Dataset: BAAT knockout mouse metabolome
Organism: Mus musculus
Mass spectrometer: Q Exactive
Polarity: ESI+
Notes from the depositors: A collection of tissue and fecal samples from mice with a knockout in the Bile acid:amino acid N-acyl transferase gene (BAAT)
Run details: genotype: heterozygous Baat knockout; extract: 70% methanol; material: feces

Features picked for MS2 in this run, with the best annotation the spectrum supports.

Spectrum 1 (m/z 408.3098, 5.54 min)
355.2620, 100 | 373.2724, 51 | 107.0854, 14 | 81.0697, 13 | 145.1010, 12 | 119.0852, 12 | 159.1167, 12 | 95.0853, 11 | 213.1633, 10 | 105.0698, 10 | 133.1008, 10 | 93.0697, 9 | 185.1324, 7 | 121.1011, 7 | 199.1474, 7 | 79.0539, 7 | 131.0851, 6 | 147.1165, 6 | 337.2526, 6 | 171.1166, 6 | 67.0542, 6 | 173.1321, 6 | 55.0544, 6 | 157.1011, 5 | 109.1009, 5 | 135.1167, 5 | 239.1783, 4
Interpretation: The ion is C24H42NO4+. Likely class: Steroids and steroid derivatives.
Peaks: 55.0544 C4H7+; 67.0542 C5H7+; 79.0539 C6H7+; 81.0697 C6H9+; 93.0697 C7H9+; 95.0853 C7H11+; 105.0698 C8H9+; 107.0854 C8H11+; 109.1009 C8H13+; 119.0852 C9H11+; 121.1011 C9H13+; 131.0851 C10H11+; 133.1008 C10H13+; 135.1167 C10H15+; 145.1010 C11H13+; 147.1165 C11H15+; 157.1011 C12H13+; 159.1167 C12H15+; 171.1166 C13H15+; 173.1321 C13H17+; 185.1324 C14H17+; 199.1474 C15H19+; 213.1633 C16H21+; 337.2526 C24H33O+ (loss of H9NO3); 355.2620 C24H35O2+ (loss of 2 H2O + NH3); 373.2724 C24H37O3+ (loss of H2O + NH3)
Candidates for C24H38O4 [M+NH4]+, with the chance of each: Apocholic acid, CC(CCC(=O)O)C1CCC2=C3CCC4CC(O)CCC4(C)C3CC(O)C21C, p=0.37; 7alpha-hydroxy-3-oxo-5beta-cholan-24-oate, CC(CCC(=O)O)C1CCC2C3C(O)CC4CC(=O)CCC4(C)C3CCC12C, p=0.07; something else, p=0.56

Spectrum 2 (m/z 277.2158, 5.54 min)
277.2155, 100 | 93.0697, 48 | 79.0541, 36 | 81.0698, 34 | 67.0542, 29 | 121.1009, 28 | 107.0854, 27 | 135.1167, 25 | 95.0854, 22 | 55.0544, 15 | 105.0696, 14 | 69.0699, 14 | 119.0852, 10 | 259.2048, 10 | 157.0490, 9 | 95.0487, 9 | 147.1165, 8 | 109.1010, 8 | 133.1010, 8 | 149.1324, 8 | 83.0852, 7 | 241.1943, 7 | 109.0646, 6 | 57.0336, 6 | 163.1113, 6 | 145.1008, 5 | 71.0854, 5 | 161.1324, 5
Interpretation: The ion is C18H29O2+.
Peaks: 55.0544 C4H7+; 57.0336 C3H5O+; 67.0542 C5H7+; 69.0699 C5H9+; 71.0854 C5H11+; 79.0541 C6H7+; 81.0698 C6H9+; 83.0852 C6H11+; 93.0697 C7H9+; 95.0487 C6H7O+; 95.0854 C7H11+; 105.0696 C8H9+; 107.0854 C8H11+; 109.0646 C7H9O+; 109.1010 C8H13+; 119.0852 C9H11+; 121.1009 C9H13+; 133.1010 C10H13+; 135.1167 C10H15+; 145.1008 C11H13+; 147.1165 C11H15+; 149.1324 C11H17+; 161.1324 C12H17+; 163.1113 C11H15O+; 241.1943 C18H25+ (loss of 2 H2O); 259.2048 C18H27O+ (loss of H2O); 277.2155 C18H29O2+ precursor

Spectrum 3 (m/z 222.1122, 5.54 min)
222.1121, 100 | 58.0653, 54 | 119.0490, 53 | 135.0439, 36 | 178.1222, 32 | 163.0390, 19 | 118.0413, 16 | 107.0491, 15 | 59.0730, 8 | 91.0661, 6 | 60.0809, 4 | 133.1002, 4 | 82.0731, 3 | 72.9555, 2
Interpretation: The ion is C12H16NO3+.
Peaks: 58.0653 C3H8N+; 60.0809 C3H10N+; 107.0491 C7H7O+; 118.0413 C8H6O+•; 119.0490 C8H7O+; 133.1002 C10H13+ (loss of C2H3NO3); 135.0439 C8H7O2+ (loss of C4H9NO); 163.0390 C9H7O3+ (loss of C3H9N); 178.1222 C11H16NO+ (loss of CO2); 222.1121 C12H16NO3+ precursor

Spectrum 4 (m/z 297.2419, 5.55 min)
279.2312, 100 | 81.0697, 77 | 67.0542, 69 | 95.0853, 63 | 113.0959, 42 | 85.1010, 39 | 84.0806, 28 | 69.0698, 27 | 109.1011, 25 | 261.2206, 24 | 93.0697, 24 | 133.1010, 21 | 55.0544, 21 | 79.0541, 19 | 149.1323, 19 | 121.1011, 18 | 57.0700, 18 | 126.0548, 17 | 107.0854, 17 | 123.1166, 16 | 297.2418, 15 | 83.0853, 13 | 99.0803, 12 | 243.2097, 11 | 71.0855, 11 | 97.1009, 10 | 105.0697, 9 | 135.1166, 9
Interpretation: Formula only (level 4): ion C18H33O3+; adduct uncertain.
Peaks: 55.0544 C4H7+; 57.0700 C4H9+; 67.0542 C5H7+; 69.0698 C5H9+; 71.0855 C5H11+; 79.0541 C6H7+; 81.0697 C6H9+; 83.0853 C6H11+; 85.1010 C6H13+; 93.0697 C7H9+; 95.0853 C7H11+; 97.1009 C7H13+; 99.0803 C6H11O+; 105.0697 C8H9+; 107.0854 C8H11+; 109.1011 C8H13+; 113.0959 C7H13O+; 121.1011 C9H13+; 123.1166 C9H15+; 133.1010 C10H13+; 135.1166 C10H15+; 149.1323 C11H17+; 243.2097 C18H27+ (loss of 3 H2O); 261.2206 C18H29O+ (loss of 2 H2O); 279.2312 C18H31O2+ (loss of H2O); 297.2418 C18H33O3+ precursor

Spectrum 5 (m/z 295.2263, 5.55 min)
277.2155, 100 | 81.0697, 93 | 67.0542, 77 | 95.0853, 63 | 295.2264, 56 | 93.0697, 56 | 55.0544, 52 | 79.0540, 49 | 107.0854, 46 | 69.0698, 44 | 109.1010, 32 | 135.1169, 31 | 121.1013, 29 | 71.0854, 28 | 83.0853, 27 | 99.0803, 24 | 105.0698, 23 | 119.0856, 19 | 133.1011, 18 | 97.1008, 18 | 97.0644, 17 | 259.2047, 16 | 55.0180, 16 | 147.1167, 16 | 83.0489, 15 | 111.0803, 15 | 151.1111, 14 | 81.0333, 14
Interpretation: The ion is C18H31O3+.
Peaks: 55.0180 C3H3O+; 55.0544 C4H7+; 67.0542 C5H7+; 69.0698 C5H9+; 71.0854 C5H11+; 79.0540 C6H7+; 81.0333 C5H5O+; 81.0697 C6H9+; 83.0489 C5H7O+; 83.0853 C6H11+; 93.0697 C7H9+; 95.0853 C7H11+; 97.0644 C6H9O+; 97.1008 C7H13+; 99.0803 C6H11O+; 105.0698 C8H9+; 107.0854 C8H11+; 109.1010 C8H13+; 111.0803 C7H11O+; 119.0856 C9H11+; 121.1013 C9H13+; 133.1011 C10H13+; 135.1169 C10H15+; 147.1167 C11H15+; 151.1111 C10H15O+; 259.2047 C18H27O+ (loss of 2 H2O); 277.2155 C18H29O2+ (loss of H2O); 295.2264 C18H31O3+ precursor

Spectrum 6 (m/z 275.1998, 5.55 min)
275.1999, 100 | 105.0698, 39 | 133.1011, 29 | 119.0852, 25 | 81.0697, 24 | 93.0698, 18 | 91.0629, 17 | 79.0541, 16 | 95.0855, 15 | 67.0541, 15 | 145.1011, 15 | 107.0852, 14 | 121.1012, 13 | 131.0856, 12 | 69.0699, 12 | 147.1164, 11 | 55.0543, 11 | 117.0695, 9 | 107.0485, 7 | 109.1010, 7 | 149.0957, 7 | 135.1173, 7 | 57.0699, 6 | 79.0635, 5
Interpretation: The ion is C18H27O2+. Likely class: Fatty Acyls.
Peaks: 55.0543 C4H7+; 57.0699 C4H9+; 67.0541 C5H7+; 69.0699 C5H9+; 79.0541 C6H7+; 81.0697 C6H9+; 93.0698 C7H9+; 95.0855 C7H11+; 105.0698 C8H9+; 107.0485 C7H7O+; 107.0852 C8H11+; 109.1010 C8H13+; 117.0695 C9H9+; 119.0852 C9H11+; 121.1012 C9H13+; 131.0856 C10H11+; 133.1011 C10H13+; 135.1173 C10H15+; 145.1011 C11H13+; 147.1164 C11H15+; 149.0957 C10H13O+; 275.1999 C18H27O2+ precursor

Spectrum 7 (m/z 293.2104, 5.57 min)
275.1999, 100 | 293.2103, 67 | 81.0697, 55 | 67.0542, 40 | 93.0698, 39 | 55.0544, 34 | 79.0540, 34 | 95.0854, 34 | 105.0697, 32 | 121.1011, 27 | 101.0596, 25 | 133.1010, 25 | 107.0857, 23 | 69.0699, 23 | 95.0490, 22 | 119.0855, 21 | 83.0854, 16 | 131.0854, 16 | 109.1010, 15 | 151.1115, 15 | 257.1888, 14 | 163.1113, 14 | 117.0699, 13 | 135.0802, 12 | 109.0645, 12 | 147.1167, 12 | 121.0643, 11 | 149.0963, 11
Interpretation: The ion is C18H29O3+. Likely class: Fatty Acyls.
Peaks: 55.0544 C4H7+; 67.0542 C5H7+; 69.0699 C5H9+; 79.0540 C6H7+; 81.0697 C6H9+; 83.0854 C6H11+; 93.0698 C7H9+; 95.0490 C6H7O+; 95.0854 C7H11+; 101.0596 C5H9O2+; 105.0697 C8H9+; 107.0857 C8H11+; 109.0645 C7H9O+; 109.1010 C8H13+; 117.0699 C9H9+; 119.0855 C9H11+; 121.0643 C8H9O+; 121.1011 C9H13+; 131.0854 C10H11+; 133.1010 C10H13+; 135.0802 C9H11O+; 147.1167 C11H15+; 149.0963 C10H13O+; 151.1115 C10H15O+; 163.1113 C11H15O+; 257.1888 C18H25O+ (loss of 2 H2O); 275.1999 C18H27O2+ (loss of H2O); 293.2103 C18H29O3+ precursor

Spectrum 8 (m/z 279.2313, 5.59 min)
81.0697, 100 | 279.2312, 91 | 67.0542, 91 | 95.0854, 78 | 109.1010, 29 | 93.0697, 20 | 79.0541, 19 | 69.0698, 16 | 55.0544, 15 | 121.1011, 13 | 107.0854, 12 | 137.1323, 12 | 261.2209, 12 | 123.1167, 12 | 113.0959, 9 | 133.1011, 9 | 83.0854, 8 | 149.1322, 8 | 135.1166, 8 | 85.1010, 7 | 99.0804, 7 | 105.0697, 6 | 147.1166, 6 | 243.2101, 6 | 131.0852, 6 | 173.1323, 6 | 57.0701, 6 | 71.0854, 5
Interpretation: The ion is C18H31O2+. Likely class: Fatty Acyls.
Peaks: 55.0544 C4H7+; 57.0701 C4H9+; 67.0542 C5H7+; 69.0698 C5H9+; 71.0854 C5H11+; 79.0541 C6H7+; 81.0697 C6H9+; 83.0854 C6H11+; 85.1010 C6H13+; 93.0697 C7H9+; 95.0854 C7H11+; 99.0804 C6H11O+; 105.0697 C8H9+; 107.0854 C8H11+; 109.1010 C8H13+; 113.0959 C7H13O+; 121.1011 C9H13+; 123.1167 C9H15+; 131.0852 C10H11+; 133.1011 C10H13+; 135.1166 C10H15+; 137.1323 C10H17+; 147.1166 C11H15+; 149.1322 C11H17+; 243.2101 C18H27+ (loss of 2 H2O); 261.2209 C18H29O+ (loss of H2O); 279.2312 C18H31O2+ precursor

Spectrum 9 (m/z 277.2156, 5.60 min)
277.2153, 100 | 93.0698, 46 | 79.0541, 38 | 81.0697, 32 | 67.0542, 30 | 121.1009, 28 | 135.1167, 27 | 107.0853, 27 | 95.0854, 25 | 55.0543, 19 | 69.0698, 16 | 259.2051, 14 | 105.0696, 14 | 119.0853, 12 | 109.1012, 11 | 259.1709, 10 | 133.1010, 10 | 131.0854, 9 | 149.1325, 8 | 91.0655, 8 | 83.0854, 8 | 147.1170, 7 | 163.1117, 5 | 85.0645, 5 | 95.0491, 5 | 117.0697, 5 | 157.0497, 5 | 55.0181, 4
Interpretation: The ion is C18H29O2+.
Peaks: 55.0181 C3H3O+; 55.0543 C4H7+; 67.0542 C5H7+; 69.0698 C5H9+; 79.0541 C6H7+; 81.0697 C6H9+; 83.0854 C6H11+; 85.0645 C5H9O+; 93.0698 C7H9+; 95.0491 C6H7O+; 95.0854 C7H11+; 105.0696 C8H9+; 107.0853 C8H11+; 109.1012 C8H13+; 117.0697 C9H9+; 119.0853 C9H11+; 121.1009 C9H13+; 131.0854 C10H11+; 133.1010 C10H13+; 135.1167 C10H15+; 147.1170 C11H15+; 149.1325 C11H17+; 163.1117 C11H15O+; 259.2051 C18H27O+ (loss of H2O); 277.2153 C18H29O2+ precursor

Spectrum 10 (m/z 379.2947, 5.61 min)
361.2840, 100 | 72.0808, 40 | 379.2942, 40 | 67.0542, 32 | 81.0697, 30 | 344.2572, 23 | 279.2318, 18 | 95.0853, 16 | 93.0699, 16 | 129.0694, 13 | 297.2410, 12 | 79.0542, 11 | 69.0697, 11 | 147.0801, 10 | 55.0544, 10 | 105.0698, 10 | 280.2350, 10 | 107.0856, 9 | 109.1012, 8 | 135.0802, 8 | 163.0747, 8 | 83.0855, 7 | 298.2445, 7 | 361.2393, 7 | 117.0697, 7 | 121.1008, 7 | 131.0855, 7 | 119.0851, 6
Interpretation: C22H39N2O3+; most likely C22H38N2O3 as [M+H]+. No structure assigned.
Peaks: 55.0544 C4H7+; 67.0542 C5H7+; 69.0697 C5H9+; 72.0808 C4H10N+; 79.0542 C6H7+; 81.0697 C6H9+; 83.0855 C6H11+; 93.0699 C7H9+; 95.0853 C7H11+; 105.0698 C8H9+; 107.0856 C8H11+; 109.1012 C8H13+; 117.0697 C9H9+; 119.0851 C9H11+; 121.1008 C9H13+; 129.0694 C10H9+; 131.0855 C10H11+; 135.0802 C9H11O+; 147.0801 C10H11O+; 163.0747 C10H11O2+; 279.2318 C18H31O2+; 297.2410 C18H33O3+ (loss of C4H6N2); 344.2572 C22H34NO2+ (loss of H2O + NH3); 361.2840 C22H37N2O2+ (loss of H2O); 379.2942 C22H39N2O3+ precursor

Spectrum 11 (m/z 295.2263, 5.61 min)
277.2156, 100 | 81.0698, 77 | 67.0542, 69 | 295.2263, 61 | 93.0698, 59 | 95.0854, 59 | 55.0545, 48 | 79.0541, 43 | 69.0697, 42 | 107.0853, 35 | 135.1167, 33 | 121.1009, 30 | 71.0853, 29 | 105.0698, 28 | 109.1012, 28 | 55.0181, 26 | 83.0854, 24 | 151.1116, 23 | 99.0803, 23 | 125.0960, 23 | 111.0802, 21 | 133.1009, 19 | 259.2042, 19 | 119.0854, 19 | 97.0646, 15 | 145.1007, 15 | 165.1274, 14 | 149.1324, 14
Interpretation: The ion is C18H31O3+.
Peaks: 55.0181 C3H3O+; 55.0545 C4H7+; 67.0542 C5H7+; 69.0697 C5H9+; 71.0853 C5H11+; 79.0541 C6H7+; 81.0698 C6H9+; 83.0854 C6H11+; 93.0698 C7H9+; 95.0854 C7H11+; 97.0646 C6H9O+; 99.0803 C6H11O+; 105.0698 C8H9+; 107.0853 C8H11+; 109.1012 C8H13+; 111.0802 C7H11O+; 119.0854 C9H11+; 121.1009 C9H13+; 125.0960 C8H13O+; 133.1009 C10H13+; 135.1167 C10H15+; 145.1007 C11H13+; 149.1324 C11H17+; 151.1116 C10H15O+; 165.1274 C11H17O+; 259.2042 C18H27O+ (loss of 2 H2O); 277.2156 C18H29O2+ (loss of H2O); 295.2263 C18H31O3+ precursor

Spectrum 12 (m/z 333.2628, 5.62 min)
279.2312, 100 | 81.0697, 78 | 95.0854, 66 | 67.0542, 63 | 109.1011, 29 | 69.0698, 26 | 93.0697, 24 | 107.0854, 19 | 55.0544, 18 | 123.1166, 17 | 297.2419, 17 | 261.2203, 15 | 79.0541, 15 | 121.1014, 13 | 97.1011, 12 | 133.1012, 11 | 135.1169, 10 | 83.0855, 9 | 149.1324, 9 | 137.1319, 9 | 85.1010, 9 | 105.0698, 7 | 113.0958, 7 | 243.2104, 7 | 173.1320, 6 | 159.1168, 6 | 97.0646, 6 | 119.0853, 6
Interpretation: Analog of 13,14-dihydro Prostaglandin F1-alpha (CCCCCC(O)CCC1C(O)CC(O)C1CCCCCCC(=O)O); mass difference -26.0157, -C2H2. Likely C18H36O5, observed as [M+H]+. Most simply C2H2 fewer, position undetermined. Treat the relationship as a lead only.
Peaks: 55.0544 C4H7+; 67.0542 C5H7+; 69.0698 C5H9+; 79.0541 C6H7+; 81.0697 C6H9+; 83.0855 C6H11+; 93.0697 C7H9+; 95.0854 C7H11+; 97.1011 C7H13+; 105.0698 C8H9+; 107.0854 C8H11+; 109.1011 C8H13+; 119.0853 C9H11+; 121.1014 C9H13+; 123.1166 C9H15+; 133.1012 C10H13+; 135.1169 C10H15+; 137.1319 C10H17+; 149.1324 C11H17+; 159.1168 C12H15+; 173.1320 C13H17+; 243.2104 C18H27+ (loss of H10O5); 261.2203 C18H29O+ (loss of H8O4); 279.2312 C18H31O2+ (loss of 3 H2O); 297.2419 C18H33O3+ (loss of 2 H2O)

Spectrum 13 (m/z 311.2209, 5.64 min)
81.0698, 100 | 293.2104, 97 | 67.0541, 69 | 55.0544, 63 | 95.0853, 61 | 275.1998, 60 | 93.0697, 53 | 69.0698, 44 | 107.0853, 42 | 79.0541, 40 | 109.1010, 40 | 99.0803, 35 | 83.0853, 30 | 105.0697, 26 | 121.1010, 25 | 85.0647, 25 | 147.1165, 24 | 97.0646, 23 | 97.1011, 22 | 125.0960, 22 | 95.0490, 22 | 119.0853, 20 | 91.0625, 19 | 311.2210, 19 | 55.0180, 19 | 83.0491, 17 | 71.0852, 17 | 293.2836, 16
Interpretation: The ion is C18H31O4+.
Peaks: 55.0180 C3H3O+; 55.0544 C4H7+; 67.0541 C5H7+; 69.0698 C5H9+; 71.0852 C5H11+; 79.0541 C6H7+; 81.0698 C6H9+; 83.0491 C5H7O+; 83.0853 C6H11+; 85.0647 C5H9O+; 93.0697 C7H9+; 95.0490 C6H7O+; 95.0853 C7H11+; 97.0646 C6H9O+; 97.1011 C7H13+; 99.0803 C6H11O+; 105.0697 C8H9+; 107.0853 C8H11+; 109.1010 C8H13+; 119.0853 C9H11+; 121.1010 C9H13+; 125.0960 C8H13O+; 147.1165 C11H15+; 275.1998 C18H27O2+ (loss of 2 H2O); 293.2104 C18H29O3+ (loss of H2O); 311.2210 C18H31O4+ precursor

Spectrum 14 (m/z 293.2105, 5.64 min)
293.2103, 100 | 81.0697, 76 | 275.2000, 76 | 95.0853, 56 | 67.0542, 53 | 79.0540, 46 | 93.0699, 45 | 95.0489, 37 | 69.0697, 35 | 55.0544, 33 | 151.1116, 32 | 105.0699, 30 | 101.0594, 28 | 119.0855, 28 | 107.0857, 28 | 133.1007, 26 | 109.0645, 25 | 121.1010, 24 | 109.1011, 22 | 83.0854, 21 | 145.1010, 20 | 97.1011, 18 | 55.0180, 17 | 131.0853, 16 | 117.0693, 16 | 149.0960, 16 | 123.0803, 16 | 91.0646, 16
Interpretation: The ion is C18H29O3+. Likely class: Fatty Acyls.
Peaks: 55.0180 C3H3O+; 55.0544 C4H7+; 67.0542 C5H7+; 69.0697 C5H9+; 79.0540 C6H7+; 81.0697 C6H9+; 83.0854 C6H11+; 93.0699 C7H9+; 95.0489 C6H7O+; 95.0853 C7H11+; 97.1011 C7H13+; 101.0594 C5H9O2+; 105.0699 C8H9+; 107.0857 C8H11+; 109.0645 C7H9O+; 109.1011 C8H13+; 117.0693 C9H9+; 119.0855 C9H11+; 121.1010 C9H13+; 123.0803 C8H11O+; 131.0853 C10H11+; 133.1007 C10H13+; 145.1010 C11H13+; 149.0960 C10H13O+; 151.1116 C10H15O+; 275.2000 C18H27O2+ (loss of H2O); 293.2103 C18H29O3+ precursor

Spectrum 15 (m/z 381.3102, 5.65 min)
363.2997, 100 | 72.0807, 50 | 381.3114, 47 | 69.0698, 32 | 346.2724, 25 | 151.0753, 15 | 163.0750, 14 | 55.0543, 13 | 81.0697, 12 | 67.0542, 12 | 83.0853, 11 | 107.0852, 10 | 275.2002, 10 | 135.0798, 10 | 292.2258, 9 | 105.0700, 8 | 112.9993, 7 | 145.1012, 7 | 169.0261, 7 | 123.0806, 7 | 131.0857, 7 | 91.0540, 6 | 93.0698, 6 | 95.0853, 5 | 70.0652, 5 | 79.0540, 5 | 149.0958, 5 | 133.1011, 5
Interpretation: Tentative composition C22H41N2O3+.
Peaks: 55.0543 C4H7+; 67.0542 C5H7+; 69.0698 C5H9+; 70.0652 C4H8N+; 72.0807 C4H10N+; 79.0540 C6H7+; 81.0697 C6H9+; 83.0853 C6H11+; 91.0540 C7H7+; 93.0698 C7H9+; 95.0853 C7H11+; 105.0700 C8H9+; 107.0852 C8H11+; 123.0806 C8H11O+; 131.0857 C10H11+; 133.1011 C10H13+; 135.0798 C9H11O+; 145.1012 C11H13+; 149.0958 C10H13O+; 151.0753 C9H11O2+; 163.0750 C10H11O2+; 292.2258 C18H30NO2+ (loss of C4H11NO); 346.2724 C22H36NO2+ (loss of H2O + NH3); 363.2997 C22H39N2O2+ (loss of H2O); 381.3114 C22H41N2O3+ precursor

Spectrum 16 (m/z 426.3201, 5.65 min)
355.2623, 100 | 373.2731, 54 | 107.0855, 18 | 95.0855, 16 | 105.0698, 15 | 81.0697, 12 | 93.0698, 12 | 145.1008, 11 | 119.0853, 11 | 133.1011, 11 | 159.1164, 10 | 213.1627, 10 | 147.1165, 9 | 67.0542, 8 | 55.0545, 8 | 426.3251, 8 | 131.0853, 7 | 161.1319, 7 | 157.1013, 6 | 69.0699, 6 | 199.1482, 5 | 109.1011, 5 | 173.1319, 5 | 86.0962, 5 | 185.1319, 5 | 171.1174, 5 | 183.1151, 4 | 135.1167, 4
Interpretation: C24H40O5, seen as [M+NH4]+. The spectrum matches cholic acid, C1CC2(C)C(CC1O)CC(O)C1C2CC(O)C2(C)C(C(C)CCC(=O)O)CCC12 (MSI level 2). Belongs to Steroids and steroid derivatives.
Peaks: 55.0545 C4H7+; 67.0542 C5H7+; 81.0697 C6H9+; 93.0698 C7H9+; 95.0855 C7H11+; 105.0698 C8H9+; 107.0855 C8H11+; 109.1011 C8H13+; 119.0853 C9H11+; 131.0853 C10H11+; 133.1011 C10H13+; 145.1008 C11H13+; 147.1165 C11H15+; 157.1013 C12H13+; 159.1164 C12H15+; 161.1319 C12H17+; 171.1174 C13H15+; 173.1319 C13H17+; 185.1319 C14H17+; 199.1482 C15H19+; 213.1627 C16H21+; 355.2623 C24H35O2+ (loss of H9NO3); 373.2731 C24H37O3+ (loss of 2 H2O + NH3); 426.3251 C24H44NO5+ precursor

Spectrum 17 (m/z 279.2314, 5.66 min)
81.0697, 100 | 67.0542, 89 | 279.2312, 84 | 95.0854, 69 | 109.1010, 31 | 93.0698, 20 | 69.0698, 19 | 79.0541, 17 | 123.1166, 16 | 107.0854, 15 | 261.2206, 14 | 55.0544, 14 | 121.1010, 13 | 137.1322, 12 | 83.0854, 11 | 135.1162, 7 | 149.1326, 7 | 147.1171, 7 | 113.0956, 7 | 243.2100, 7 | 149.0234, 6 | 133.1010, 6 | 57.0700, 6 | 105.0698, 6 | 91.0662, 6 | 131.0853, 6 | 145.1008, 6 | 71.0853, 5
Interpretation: The ion is C18H31O2+. Likely class: Fatty Acyls.
Peaks: 55.0544 C4H7+; 57.0700 C4H9+; 67.0542 C5H7+; 69.0698 C5H9+; 71.0853 C5H11+; 79.0541 C6H7+; 81.0697 C6H9+; 83.0854 C6H11+; 93.0698 C7H9+; 95.0854 C7H11+; 105.0698 C8H9+; 107.0854 C8H11+; 109.1010 C8H13+; 113.0956 C7H13O+; 121.1010 C9H13+; 123.1166 C9H15+; 131.0853 C10H11+; 133.1010 C10H13+; 135.1162 C10H15+; 137.1322 C10H17+; 145.1008 C11H13+; 147.1171 C11H15+; 149.1326 C11H17+; 243.2100 C18H27+ (loss of 2 H2O); 261.2206 C18H29O+ (loss of H2O); 279.2312 C18H31O2+ precursor

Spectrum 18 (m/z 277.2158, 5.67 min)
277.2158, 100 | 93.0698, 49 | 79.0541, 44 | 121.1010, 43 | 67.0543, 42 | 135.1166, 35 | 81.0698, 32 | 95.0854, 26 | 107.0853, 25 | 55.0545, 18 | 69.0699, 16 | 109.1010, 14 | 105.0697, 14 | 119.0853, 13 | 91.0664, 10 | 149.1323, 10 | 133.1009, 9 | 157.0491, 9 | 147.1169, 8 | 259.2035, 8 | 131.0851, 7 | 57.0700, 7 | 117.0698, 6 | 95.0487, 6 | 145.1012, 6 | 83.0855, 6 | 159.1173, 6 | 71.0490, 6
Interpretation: The ion is C18H29O2+. Likely class: Fatty Acyls.
Peaks: 55.0545 C4H7+; 57.0700 C4H9+; 67.0543 C5H7+; 69.0699 C5H9+; 71.0490 C4H7O+; 79.0541 C6H7+; 81.0698 C6H9+; 83.0855 C6H11+; 93.0698 C7H9+; 95.0487 C6H7O+; 95.0854 C7H11+; 105.0697 C8H9+; 107.0853 C8H11+; 109.1010 C8H13+; 117.0698 C9H9+; 119.0853 C9H11+; 121.1010 C9H13+; 131.0851 C10H11+; 133.1009 C10H13+; 135.1166 C10H15+; 145.1012 C11H13+; 147.1169 C11H15+; 149.1323 C11H17+; 159.1173 C12H15+; 277.2158 C18H29O2+ precursor

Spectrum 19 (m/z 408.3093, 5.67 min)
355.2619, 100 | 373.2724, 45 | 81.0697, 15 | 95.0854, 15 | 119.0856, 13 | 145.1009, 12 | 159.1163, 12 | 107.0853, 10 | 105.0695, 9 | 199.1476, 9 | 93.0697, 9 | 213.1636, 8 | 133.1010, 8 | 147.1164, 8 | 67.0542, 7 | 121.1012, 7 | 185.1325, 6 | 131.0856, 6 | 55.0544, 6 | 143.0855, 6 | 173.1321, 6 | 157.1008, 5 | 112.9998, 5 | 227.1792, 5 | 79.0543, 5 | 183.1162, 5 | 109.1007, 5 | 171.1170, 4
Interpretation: The ion is C24H42NO4+. Likely class: Steroids and steroid derivatives.
Peaks: 55.0544 C4H7+; 67.0542 C5H7+; 79.0543 C6H7+; 81.0697 C6H9+; 93.0697 C7H9+; 95.0854 C7H11+; 105.0695 C8H9+; 107.0853 C8H11+; 109.1007 C8H13+; 119.0856 C9H11+; 121.1012 C9H13+; 131.0856 C10H11+; 133.1010 C10H13+; 143.0855 C11H11+; 145.1009 C11H13+; 147.1164 C11H15+; 157.1008 C12H13+; 159.1163 C12H15+; 171.1170 C13H15+; 173.1321 C13H17+; 183.1162 C14H15+; 185.1325 C14H17+; 199.1476 C15H19+; 213.1636 C16H21+; 355.2619 C24H35O2+ (loss of 2 H2O + NH3); 373.2724 C24H37O3+ (loss of H2O + NH3)
Candidates for C24H38O4 [M+NH4]+, with the chance of each: Apocholic acid, CC(CCC(=O)O)C1CCC2=C3CCC4CC(O)CCC4(C)C3CC(O)C21C, p=0.37; 7alpha-hydroxy-3-oxo-5beta-cholan-24-oate, CC(CCC(=O)O)C1CCC2C3C(O)CC4CC(=O)CCC4(C)C3CCC12C, p=0.07; something else, p=0.56

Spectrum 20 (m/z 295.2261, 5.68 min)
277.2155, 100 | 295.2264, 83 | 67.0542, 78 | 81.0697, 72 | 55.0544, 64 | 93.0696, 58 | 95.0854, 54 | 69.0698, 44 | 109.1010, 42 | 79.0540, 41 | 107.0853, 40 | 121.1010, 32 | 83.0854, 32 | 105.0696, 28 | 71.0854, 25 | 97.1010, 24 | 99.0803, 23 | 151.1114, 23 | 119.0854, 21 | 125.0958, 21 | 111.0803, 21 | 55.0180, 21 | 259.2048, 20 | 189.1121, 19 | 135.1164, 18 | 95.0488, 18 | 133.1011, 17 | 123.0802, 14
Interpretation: The ion is C18H31O3+.
Peaks: 55.0180 C3H3O+; 55.0544 C4H7+; 67.0542 C5H7+; 69.0698 C5H9+; 71.0854 C5H11+; 79.0540 C6H7+; 81.0697 C6H9+; 83.0854 C6H11+; 93.0696 C7H9+; 95.0488 C6H7O+; 95.0854 C7H11+; 97.1010 C7H13+; 99.0803 C6H11O+; 105.0696 C8H9+; 107.0853 C8H11+; 109.1010 C8H13+; 111.0803 C7H11O+; 119.0854 C9H11+; 121.1010 C9H13+; 123.0802 C8H11O+; 125.0958 C8H13O+; 133.1011 C10H13+; 135.1164 C10H15+; 151.1114 C10H15O+; 259.2048 C18H27O+ (loss of 2 H2O); 277.2155 C18H29O2+ (loss of H2O); 295.2264 C18H31O3+ precursor

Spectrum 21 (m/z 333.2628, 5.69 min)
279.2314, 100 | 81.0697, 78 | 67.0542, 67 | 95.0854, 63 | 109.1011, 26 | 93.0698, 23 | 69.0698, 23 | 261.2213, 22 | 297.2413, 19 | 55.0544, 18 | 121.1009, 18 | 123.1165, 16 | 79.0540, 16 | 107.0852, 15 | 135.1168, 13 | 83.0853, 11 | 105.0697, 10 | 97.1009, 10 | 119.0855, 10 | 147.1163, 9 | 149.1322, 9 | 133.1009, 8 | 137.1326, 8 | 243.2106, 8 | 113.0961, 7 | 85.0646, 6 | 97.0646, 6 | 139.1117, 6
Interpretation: C18H37O5+; most likely C18H36O5 as [M+H]+. No structure assigned. Likely class: Fatty Acyls.
Peaks: 55.0544 C4H7+; 67.0542 C5H7+; 69.0698 C5H9+; 79.0540 C6H7+; 81.0697 C6H9+; 83.0853 C6H11+; 85.0646 C5H9O+; 93.0698 C7H9+; 95.0854 C7H11+; 97.0646 C6H9O+; 97.1009 C7H13+; 105.0697 C8H9+; 107.0852 C8H11+; 109.1011 C8H13+; 113.0961 C7H13O+; 119.0855 C9H11+; 121.1009 C9H13+; 123.1165 C9H15+; 133.1009 C10H13+; 135.1168 C10H15+; 137.1326 C10H17+; 139.1117 C9H15O+; 147.1163 C11H15+; 149.1322 C11H17+; 243.2106 C18H27+ (loss of H10O5); 261.2213 C18H29O+ (loss of H8O4); 279.2314 C18H31O2+ (loss of 3 H2O); 297.2413 C18H33O3+ (loss of 2 H2O)
Candidates for C18H36O5 [M+H]+, with the chance of each: CCCCCC(O)C(O)CC(O)CCCCCCCCC(=O)O (in silico), p=0.05; 9,10,13-trihydroxystearic acid, CCCCCC(O)CCC(O)C(O)CCCCCCCC(=O)O, p=0.04; 9,12,13-trihydroxyoctadecanoic acid, CCCCCC(O)C(O)CCC(O)CCCCCCCC(=O)O (in silico), p=0.03; something else, p=0.88

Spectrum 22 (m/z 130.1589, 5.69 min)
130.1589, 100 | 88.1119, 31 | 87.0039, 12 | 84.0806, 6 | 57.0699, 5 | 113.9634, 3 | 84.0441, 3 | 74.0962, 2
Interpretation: The ion is C8H20N+. Likely class: Organonitrogen compounds.
Peaks: 57.0699 C4H9+ (loss of C4H11N); 74.0962 C4H12N+ (loss of C4H8); 88.1119 C5H14N+ (loss of C3H6); 130.1589 C8H20N+ precursor
